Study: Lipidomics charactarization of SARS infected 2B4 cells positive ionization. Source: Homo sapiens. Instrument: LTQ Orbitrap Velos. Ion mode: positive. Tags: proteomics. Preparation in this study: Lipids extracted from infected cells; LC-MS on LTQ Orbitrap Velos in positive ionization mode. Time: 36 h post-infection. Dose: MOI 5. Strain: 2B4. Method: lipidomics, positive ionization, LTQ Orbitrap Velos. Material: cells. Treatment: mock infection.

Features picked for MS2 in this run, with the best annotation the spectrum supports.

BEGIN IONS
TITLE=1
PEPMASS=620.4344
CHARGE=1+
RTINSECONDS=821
103.0384 50 C4H7O3+
121.0641 24 C8H9O+
131.0693 8 C6H11O3+
133.0851 100 C6H13O3+
147.0796 14 C10H11O+
165.0900 27 C10H13O2+
177.1111 22 C8H17O4+
209.1160 10 C12H17O3+
233.1884 36 C16H25O+
277.2146 75 C18H29O2+
END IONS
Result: Likely formula C32H58O10 ([M+NH4]+, ion C32H62NO10+). Class: Benzene and substituted derivatives.
Structure candidates for C32H58O10 [M+NH4]+, most likely first: Igepal CA, CC(C)(C)CC(C)(C)c1ccc(OCCOCCOCCOCCOCCOCCOCCOCCOCCO)cc1, p=44%; CCCCCCCCc1ccc(OCCOCCOCCOCCOCCOCCOCCOCCOCCO)cc1, p=14%; other, p=42%

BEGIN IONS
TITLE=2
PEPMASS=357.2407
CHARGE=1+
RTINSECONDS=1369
203.1058 22 C13H15O2+
241.1578 16 C17H21O+
243.1368 31 C16H19O2+
259.1681 99 C17H23O2+ loss of C6H10O
283.1681 14 C19H23O2+ loss of C4H10O
287.0051 14
297.2199 21 C21H29O+ loss of C2H4O2
299.1992 31 C20H27O2+ loss of C3H6O
301.1784 84 C19H25O3+ loss of C4H8
357.2422 100 C23H33O3+ (precursor)
END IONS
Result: The ion is C23H33O3+.

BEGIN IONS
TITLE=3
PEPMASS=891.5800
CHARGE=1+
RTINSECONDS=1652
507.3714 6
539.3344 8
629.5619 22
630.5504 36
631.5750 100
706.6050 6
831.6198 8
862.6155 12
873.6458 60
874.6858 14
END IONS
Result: Unassigned.

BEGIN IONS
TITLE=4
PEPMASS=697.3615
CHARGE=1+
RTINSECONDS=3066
305.2977 14
323.2897 100 C17H35N6+
339.9931 22
641.5347 4
679.1570 4
680.3362 86 C38H44ClFN9+ loss of NH3
END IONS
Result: Best formula C38H46ClFN10 as [M+H]+; not identified further.

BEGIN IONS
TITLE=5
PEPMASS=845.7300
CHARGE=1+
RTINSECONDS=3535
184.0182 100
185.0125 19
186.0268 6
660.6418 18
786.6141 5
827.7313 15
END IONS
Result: Unassigned.

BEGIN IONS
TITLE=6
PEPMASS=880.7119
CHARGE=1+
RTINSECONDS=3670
184.0726 100 C5H15NO4P+
880.7175 62 C52H99NO7P+ (precursor)
END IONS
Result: [M+H]+ of PC O-44:4, C52H98NO7P.

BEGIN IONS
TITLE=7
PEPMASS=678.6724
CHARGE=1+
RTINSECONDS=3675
95.0851 4 C7H11+
184.0722 6
294.3136 26 C20H40N+
296.3293 8 C20H42N+
312.3243 46 C20H42NO+
330.3349 5 C20H44NO2+
384.3808 5 C24H50NO2+
642.6504 7 C44H84NO+ loss of 2 H2O
660.6611 100 C44H86NO2+ loss of H2O
678.6713 75 C44H88NO3+ (precursor)
END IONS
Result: Likely formula C44H87NO3 ([M+H]+, ion C44H88NO3+). Class: Sphingolipids.

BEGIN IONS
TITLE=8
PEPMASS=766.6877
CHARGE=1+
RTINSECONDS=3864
184.0212 7
467.4294 50
493.4258 33 C31H57O4+
495.4551 60
521.4504 100 C33H61O4+
549.4899 63
577.5497 16 C38H73O3+
625.5259 26
707.4929 5
749.6918 16
END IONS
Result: The ion is C47H92NO6+. Class: Glycerolipids.

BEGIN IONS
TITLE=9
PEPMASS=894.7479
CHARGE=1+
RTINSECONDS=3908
311.2018 5
547.4675 6 C35H63O4+
549.4979 100 C39H65O+
573.4877 4
575.4960 21
595.4754 11 C35H65NO6+•
621.4980 7
623.5037 5 C41H67O4+
649.5241 11 C39H71NO6+•
877.7488 42 C57H99NO5+•
END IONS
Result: The ion is C57H100NO6+.

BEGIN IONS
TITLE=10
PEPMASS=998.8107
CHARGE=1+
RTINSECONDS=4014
341.2673 5 C20H37O4+
651.5519 22 C40H75O6+
653.5535 100
655.5125 5
697.5233 19 C43H71NO6+•
981.7937 45
END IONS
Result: The ion is C65H108NO6+. Class: Glycerolipids.

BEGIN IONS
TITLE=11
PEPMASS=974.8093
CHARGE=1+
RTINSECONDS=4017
625.5284 28 C45H69O+
627.5561 25
628.6000 8 C42H78NO2+
629.5555 65
651.6283 8
653.5712 17
675.5501 14 C42H75O6+
701.5422 21 C47H73O4+
939.8537 7
957.8156 100 C63H107NO5+•
END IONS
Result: The ion is C63H108NO6+. Class: Glycerolipids.

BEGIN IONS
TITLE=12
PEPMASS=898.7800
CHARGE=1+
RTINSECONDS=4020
549.5126 22
551.5064 13 C38H65NO+•
552.5120 33 C38H66NO+
553.5132 30 C35H69O4+
577.5488 10 C38H73O3+
599.5246 23
625.5291 24
627.5594 11 C41H73NO3+•
653.5761 10
881.7507 100 C57H101O6+ loss of NH3
END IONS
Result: The ion is C57H104NO6+. Class: Glycerolipids.

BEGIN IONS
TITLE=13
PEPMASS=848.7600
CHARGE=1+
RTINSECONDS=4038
95.0851 16 C7H11+
97.1007 8 C7H13+
109.1006 12 C8H13+
123.1162 7 C9H15+
135.1161 8 C10H15+
265.2512 19 C18H33O+
549.4844 100 C35H65O4+
575.4998 15 C37H67O4+
577.5159 16 C37H69O4+
603.5316 40 C39H71O4+
END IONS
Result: Likely formula C53H98O6 ([M+NH4]+, ion C53H102NO6+).

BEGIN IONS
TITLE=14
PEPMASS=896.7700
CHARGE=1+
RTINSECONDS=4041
91.0537 12 C7H7+
95.0851 32 C7H11+
109.1006 23 C8H13+
123.1162 16 C9H15+
131.0848 12 C10H11+
145.1004 11 C11H13+
239.2361 12 C16H31O+
313.2721 16 C19H37O3+
551.5009 100 C35H67O4+
623.4999 36 C41H67O4+
END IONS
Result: Lipid: TG 54:6 (C57H98O6, [M+NH4]+).

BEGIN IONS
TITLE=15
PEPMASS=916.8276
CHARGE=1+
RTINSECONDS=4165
589.5450 12
603.5422 58
617.5508 100 C40H73O4+
631.5771 10
899.8199 33 C58H109NO5+•
916.8155 72
END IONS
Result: The ion is C58H110NO6+. Class: Glycerolipids.

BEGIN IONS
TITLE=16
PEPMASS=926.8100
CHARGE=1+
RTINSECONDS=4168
313.2219 10
579.5582 100
605.5649 26 C43H73O+
607.6769 10
625.5261 33
627.6619 10
653.5681 26 C40H77O6+
891.8660 5
909.8132 82 C59H107NO5+•
END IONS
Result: The ion is C59H108NO6+. Class: Glycerolipids.

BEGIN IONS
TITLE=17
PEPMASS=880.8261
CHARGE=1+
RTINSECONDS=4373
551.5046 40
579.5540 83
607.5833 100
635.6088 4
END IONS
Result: The ion is C55H110NO6+. Class: Glycerolipids.
